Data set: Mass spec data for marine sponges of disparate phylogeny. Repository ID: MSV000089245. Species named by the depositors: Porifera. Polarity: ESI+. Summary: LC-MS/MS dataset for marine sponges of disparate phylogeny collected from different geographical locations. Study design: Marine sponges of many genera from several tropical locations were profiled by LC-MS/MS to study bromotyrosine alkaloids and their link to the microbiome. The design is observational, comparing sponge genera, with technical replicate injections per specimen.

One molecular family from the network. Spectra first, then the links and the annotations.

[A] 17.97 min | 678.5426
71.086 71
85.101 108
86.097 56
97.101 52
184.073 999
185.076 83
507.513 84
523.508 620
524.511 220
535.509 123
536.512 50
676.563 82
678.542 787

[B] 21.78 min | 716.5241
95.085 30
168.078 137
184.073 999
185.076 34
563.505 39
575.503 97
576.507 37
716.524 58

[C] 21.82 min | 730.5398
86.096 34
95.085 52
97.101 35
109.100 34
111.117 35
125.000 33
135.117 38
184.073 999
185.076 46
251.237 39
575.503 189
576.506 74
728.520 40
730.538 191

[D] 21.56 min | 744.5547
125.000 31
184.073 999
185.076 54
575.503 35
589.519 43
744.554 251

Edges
D vs C: delta m/z 14.015, +CH2
C vs B: delta m/z 14.016, +CH2
C vs A: delta m/z 51.997, +C3O

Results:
C: Level 3: PC 32:2 | C40H76NO8P | [M+H]+. Only the total of carbons and double bonds is known.
D: Ion formula C41H79NO8P+; adduct and structure open.
B: Ion formula C39H75NO8P+; adduct and structure open. Likely class: Glycerophospholipids.
A: Fragment formulas: 523.508 C34H67O3+, 184.073 C5H15NO4P+. Lipid: PC O-29:0 (C37H76NO7P, [M+H]+). Sum composition; the individual chains are not resolved.
